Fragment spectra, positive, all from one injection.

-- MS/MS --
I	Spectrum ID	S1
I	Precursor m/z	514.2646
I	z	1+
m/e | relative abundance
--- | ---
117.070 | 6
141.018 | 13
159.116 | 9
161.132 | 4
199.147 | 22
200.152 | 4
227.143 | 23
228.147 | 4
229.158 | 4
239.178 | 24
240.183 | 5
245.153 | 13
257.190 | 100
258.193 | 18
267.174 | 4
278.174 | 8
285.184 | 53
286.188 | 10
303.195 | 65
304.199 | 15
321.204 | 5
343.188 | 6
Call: Composition C25H40NO10+; not identified further. Another ion of the same compound would help confirm this. Confidence 0.91. Elutes at 3.8 min.
Peak assignments: 303.195 C19H27O3+ | 285.184 C19H25O2+ | 257.190 C18H25O+ | 245.153 C16H21O2+ | 227.143 C16H19O+ | 199.147 C15H19+ | 161.132 C12H17+ | 159.116 C12H15+ | 141.018 C6H5O4+ | 117.070 C9H9+

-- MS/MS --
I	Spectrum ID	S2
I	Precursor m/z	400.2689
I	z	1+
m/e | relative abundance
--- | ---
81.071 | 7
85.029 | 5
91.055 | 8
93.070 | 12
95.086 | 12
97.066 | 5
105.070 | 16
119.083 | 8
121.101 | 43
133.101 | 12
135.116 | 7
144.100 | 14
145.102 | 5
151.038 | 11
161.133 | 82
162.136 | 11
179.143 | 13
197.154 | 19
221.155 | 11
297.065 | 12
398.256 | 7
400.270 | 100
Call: Composition C21H38NO6+; not identified further. Confidence 0.99. Elutes at 3.9 min.
Peak assignments: 400.270 C21H38NO6+ (precursor) | 197.154 C12H21O2+ | 179.143 C12H19O+ | 161.133 C12H17+ | 133.101 C10H13+ | 121.101 C9H13+ | 105.070 C8H9+ | 95.086 C7H11+ | 93.070 C7H9+ | 91.055 C7H7+ | 85.029 C4H5O2+ | 81.071 C6H9+

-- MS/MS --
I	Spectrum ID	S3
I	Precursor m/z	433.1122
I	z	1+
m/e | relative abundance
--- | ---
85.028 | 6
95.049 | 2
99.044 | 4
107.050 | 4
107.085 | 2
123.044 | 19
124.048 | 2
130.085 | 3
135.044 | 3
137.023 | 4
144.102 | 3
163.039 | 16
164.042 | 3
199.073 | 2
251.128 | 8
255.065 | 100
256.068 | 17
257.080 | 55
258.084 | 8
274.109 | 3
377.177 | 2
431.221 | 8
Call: Composition C21H21O10+; not identified further. Confidence 0.98. Elutes at 3.0 min.
Peak assignments: 257.080 C15H13O4+ | 255.065 C15H11O4+ | 163.039 C9H7O3+ | 123.044 C7H7O2+ | 107.050 C7H7O+ | 99.044 C5H7O2+ | 85.028 C4H5O2+

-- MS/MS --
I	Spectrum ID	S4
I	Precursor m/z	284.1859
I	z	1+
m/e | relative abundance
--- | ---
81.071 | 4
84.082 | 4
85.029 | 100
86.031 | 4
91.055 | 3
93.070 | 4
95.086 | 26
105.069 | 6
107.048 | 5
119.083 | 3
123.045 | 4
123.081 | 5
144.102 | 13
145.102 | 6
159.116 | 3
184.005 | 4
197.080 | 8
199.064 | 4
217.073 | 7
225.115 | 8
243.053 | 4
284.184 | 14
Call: Composition C15H26NO4+; not identified further. Class: Fatty Acyls. Confidence 1.00. Elutes at 3.2 min.
Peak assignments: 284.184 C15H26NO4+ (precursor) | 197.080 C10H13O4+ (C5H13N lost) | 144.102 C7H14NO2+ | 123.081 C8H11O+ | 123.045 C7H7O2+ | 105.069 C8H9+ | 95.086 C7H11+ | 85.029 C4H5O2+ | 84.082 C5H10N+

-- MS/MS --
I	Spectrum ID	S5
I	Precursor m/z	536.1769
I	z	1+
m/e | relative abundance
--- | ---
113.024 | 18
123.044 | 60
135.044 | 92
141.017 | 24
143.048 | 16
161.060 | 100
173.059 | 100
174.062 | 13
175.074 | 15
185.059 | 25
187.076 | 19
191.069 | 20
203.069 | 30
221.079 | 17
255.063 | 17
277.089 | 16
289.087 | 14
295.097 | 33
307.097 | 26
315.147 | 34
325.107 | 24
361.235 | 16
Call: Composition C25H30NO12+; not identified further. Class: Lignan glycosides. Confidence 1.00. Elutes at 4.0 min.
Peak assignments: 325.107 C19H17O5+ | 315.147 C18H21NO4+• | 307.097 C19H15O4+ | 295.097 C18H15O4+ | 289.087 C19H13O3+ | 277.089 C21H11N+• | 191.069 C11H11O3+ | 187.076 C12H11O2+ | 185.059 C12H9O2+ | 173.059 C11H9O2+ | 161.060 C10H9O2+ | 143.048 C10H7O+ | 135.044 C8H7O2+ | 123.044 C7H7O2+ | 113.024 C5H5O3+

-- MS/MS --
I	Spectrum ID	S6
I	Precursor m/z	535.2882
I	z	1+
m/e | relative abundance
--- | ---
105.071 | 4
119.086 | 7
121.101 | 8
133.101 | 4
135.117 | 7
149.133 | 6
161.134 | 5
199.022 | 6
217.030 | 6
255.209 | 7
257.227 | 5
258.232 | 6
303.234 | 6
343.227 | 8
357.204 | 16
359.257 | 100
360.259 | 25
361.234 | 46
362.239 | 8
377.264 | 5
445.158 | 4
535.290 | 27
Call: C27H44NaO9+; most likely C27H44O9 as [M+Na]+. No structure assigned. Confidence 0.92. Elutes at 4.8 min.
Candidates for C27H44O9 [M+Na]+, with the chance of each: Pregnanetriol 3a-O-b-glucuronide, CC(O)C1(O)CCC2C3CCC4CC(OC5OC(C(=O)O)C(O)C(O)C5O)CCC4(C)C3CCC21C, p=9% | CC(O)C1CCC2C3CC(O)C4CC(OC5OC(C(=O)O)C(O)C(O)C5O)CCC4(C)C3CCC12C, p=9% | CC(OC1OC(C(=O)O)C(O)C(O)C1O)C1CCC2C3CC(O)C4CC(O)CCC4(C)C3CCC12C, p=5% | none of these, p=77%
Peak assignments: 535.290 C27H44NaO9+ (precursor) | 361.234 C20H34NaO4+ | 359.257 C21H36NaO3+ | 357.204 C20H30NaO4+ | 343.227 C22H31O3+ | 257.227 C19H29+ | 199.022 C6H8NaO6+ | 149.133 C11H17+ | 135.117 C10H15+ | 121.101 C9H13+ | 119.086 C9H11+

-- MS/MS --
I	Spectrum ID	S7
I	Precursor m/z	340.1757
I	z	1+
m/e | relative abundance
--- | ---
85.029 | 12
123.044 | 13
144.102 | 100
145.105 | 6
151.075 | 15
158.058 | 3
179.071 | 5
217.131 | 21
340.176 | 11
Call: C17H26NO6+; most likely C17H25NO6 as [M+H]+. No structure assigned. Confidence 0.92. Elutes at 3.2 min.
Candidates for C17H25NO6 [M+H]+, with the chance of each: COc1ccc(OC(C)C(=O)OC(CC(=O)[O-])C[N+](C)(C)C)cc1 (in silico), p=13% | none of these, p=87%
Peak assignments: 340.176 C17H26NO6+ (precursor) | 179.071 C10H11O3+ | 151.075 C9H11O2+ | 144.102 C7H14NO2+ | 123.044 C7H7O2+

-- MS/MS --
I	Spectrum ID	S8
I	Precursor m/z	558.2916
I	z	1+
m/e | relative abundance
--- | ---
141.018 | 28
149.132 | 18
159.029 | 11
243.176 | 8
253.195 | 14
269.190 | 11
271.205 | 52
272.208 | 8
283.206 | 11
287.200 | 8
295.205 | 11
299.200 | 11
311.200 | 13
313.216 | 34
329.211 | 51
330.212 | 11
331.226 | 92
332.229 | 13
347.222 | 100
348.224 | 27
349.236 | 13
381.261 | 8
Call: C27H44NO11+; most likely C27H40O11 as [M+NH4]+. No structure assigned. Class: Steroids and steroid derivatives. Confidence 0.95. Elutes at 4.0 min.
Candidates for C27H40O11 [M+NH4]+, with the chance of each: CC12CCC(OC3OC(C(=O)O)C(O)C(O)C3O)CC1CCC1C2C(=O)CC2(C)C1CCC2(O)C(=O)CO, p=19% | CC12CCC(O)CC1CCC1C2C(=O)CC2(C)C1CCC2(O)C(=O)COC1OC(C(=O)O)C(O)C(O)C1O, p=19% | Tetrahydroaldosterone-3-glucuronide, CC12CCC(OC3OC(C(=O)O)C(O)C(O)C3O)CC1CCC1C2C2CC3(C(O)O2)C(C(=O)CO)CCC13, p=3% | none of these, p=59%
Peak assignments: 347.222 C21H31O4+ | 331.226 C21H31O3+ | 329.211 C21H29O3+ | 313.216 C21H29O2+ | 299.200 C20H27O2+ | 295.205 C21H27O+ | 287.200 C19H27O2+ | 283.206 C20H27O+ | 271.205 C19H27O+ | 269.190 C19H25O+ | 253.195 C19H25+ | 159.029 C6H7O5+ | 149.132 C11H17+ | 141.018 C6H5O4+

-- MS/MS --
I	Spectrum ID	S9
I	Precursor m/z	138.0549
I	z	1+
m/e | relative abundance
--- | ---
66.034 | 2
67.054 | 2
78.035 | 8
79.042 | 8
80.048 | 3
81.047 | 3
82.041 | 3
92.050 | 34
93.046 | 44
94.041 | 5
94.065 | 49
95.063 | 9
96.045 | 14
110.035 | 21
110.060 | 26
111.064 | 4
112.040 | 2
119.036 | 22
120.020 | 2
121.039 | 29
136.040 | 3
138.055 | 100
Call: Composition C7H8NO2+; not identified further. Class: Pyridines and derivatives. Confidence 0.99. Elutes at 0.3 min.
Peak assignments: 138.055 C7H8NO2+ (precursor) | 119.036 C7H5NO+• | 110.060 C6H8NO+ (CO lost) | 110.035 C6H6O2+• | 96.045 C5H6NO+ (C2H2O lost) | 94.065 C6H8N+ (CO2 lost) | 94.041 C6H6O+• | 92.050 C6H6N+ (CH2O2 lost) | 79.042 C5H5N+• | 67.054 C5H7+ (C2HNO2 lost) | 66.034 C4H4N+ (C3H4O2 lost)

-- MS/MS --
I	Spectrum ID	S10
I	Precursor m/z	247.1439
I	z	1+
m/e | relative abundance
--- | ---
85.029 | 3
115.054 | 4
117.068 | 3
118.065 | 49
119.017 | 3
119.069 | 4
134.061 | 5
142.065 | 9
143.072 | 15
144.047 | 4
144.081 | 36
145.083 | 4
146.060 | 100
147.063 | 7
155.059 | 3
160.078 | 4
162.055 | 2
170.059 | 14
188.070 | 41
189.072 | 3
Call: Composition C14H19N2O2+; not identified further. Class: Carboxylic acids and derivatives. Confidence 1.00. Elutes at 1.2 min.
Peak assignments: 188.070 C11H10NO2+ (C3H9N lost) | 170.059 C11H8NO+ (C3H11NO lost) | 146.060 C9H8NO+ | 144.081 C10H10N+ | 143.072 C10H9N+• | 142.065 C10H8N+ | 134.061 C8H8NO+ | 118.065 C8H8N+ | 115.054 C9H7+

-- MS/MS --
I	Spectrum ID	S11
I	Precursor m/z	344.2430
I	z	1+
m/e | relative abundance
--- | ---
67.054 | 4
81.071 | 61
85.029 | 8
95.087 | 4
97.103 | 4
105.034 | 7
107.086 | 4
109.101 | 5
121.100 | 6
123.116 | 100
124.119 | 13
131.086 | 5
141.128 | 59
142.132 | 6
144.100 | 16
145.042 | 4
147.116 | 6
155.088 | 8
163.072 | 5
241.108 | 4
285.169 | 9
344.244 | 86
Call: Composition C18H34NO5+; not identified further. Confidence 0.99. Elutes at 4.3 min.
Peak assignments: 344.244 C18H34NO5+ (precursor) | 285.169 C15H25O5+ (C3H9N lost) | 147.116 C11H15+ | 141.128 C9H17O+ | 131.086 C10H11+ | 123.116 C9H15+ | 121.100 C9H13+ | 109.101 C8H13+ | 107.086 C8H11+ | 105.034 C7H5O+ | 85.029 C4H5O2+ | 67.054 C5H7+

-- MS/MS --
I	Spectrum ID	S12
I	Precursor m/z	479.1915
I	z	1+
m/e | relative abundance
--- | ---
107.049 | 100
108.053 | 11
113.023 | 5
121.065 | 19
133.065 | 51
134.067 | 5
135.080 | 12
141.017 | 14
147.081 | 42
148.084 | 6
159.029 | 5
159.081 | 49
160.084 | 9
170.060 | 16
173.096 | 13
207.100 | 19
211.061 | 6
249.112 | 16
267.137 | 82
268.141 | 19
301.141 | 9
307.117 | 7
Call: C24H31O10+; most likely C24H30O10 as [M+H]+. No structure assigned. Class: Lignan glycosides. Confidence 0.94. Elutes at 3.4 min.
Candidates for C24H30O10 [M+H]+, with the chance of each: Enterodiol glucuronide, O=C(O)C1OC(Oc2cccc(CC(CO)C(CO)Cc3cccc(O)c3)c2)C(O)C(O)C1O, p=11% | none of these, p=89%
Peak assignments: 307.117 C16H19O6+ | 249.112 C14H17O4+ | 211.061 C10H11O5+ | 173.096 C12H13O+ | 159.081 C11H11O+ | 159.029 C6H7O5+ | 147.081 C10H11O+ | 141.017 C6H5O4+ | 135.080 C9H11O+ | 133.065 C9H9O+ | 121.065 C8H9O+ | 113.023 C5H5O3+ | 107.049 C7H7O+

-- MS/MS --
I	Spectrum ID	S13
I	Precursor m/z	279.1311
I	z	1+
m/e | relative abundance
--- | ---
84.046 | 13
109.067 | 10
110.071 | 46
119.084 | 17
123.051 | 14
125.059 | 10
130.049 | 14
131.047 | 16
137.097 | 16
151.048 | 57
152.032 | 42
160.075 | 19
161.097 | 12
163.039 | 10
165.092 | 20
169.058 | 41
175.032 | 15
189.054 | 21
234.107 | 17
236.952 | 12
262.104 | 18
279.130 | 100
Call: C12H20N2NaO4+; most likely C12H20N2O4 as [M+Na]+. No structure assigned. Class: Carboxylic acids and derivatives. Confidence 0.93. Elutes at 3.0 min.
Candidates for C12H20N2O4 [M+Na]+, with the chance of each: C=CCCCCC(=O)NC(CCC(N)=O)C(=O)O (in silico), p=11% | N(2)-[(2E)-3-methylhex-2-enoyl]-glutamine, CCCC(C)=CC(=O)NC(CCC(N)=O)C(=O)O, p=10% | none of these, p=79%
Peak assignments: 279.130 C12H20N2NaO4+ (precursor) | 262.104 C12H17NNaO4+ (NH3 lost) | 169.058 C5H10N2NaO3+ | 165.092 C10H13O2+ | 163.039 C9H7O3+ | 160.075 C10H10NO+ | 152.032 C5H7NNaO3+ | 151.048 C5H8N2NaO2+ | 137.097 C9H13O+ | 131.047 C7H8NaO+ | 130.049 C5H8NO3+ | 125.059 C7H9O2+

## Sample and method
Source: Homo sapiens
Acquired on: impact
Preparation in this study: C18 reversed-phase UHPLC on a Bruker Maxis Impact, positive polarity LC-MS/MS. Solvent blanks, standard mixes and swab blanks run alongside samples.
This injection: material: Urine; clinical group: non-type 1 diabetes; method: C18 RP-UHPLC, positive mode, Bruker Maxis Impact
Project: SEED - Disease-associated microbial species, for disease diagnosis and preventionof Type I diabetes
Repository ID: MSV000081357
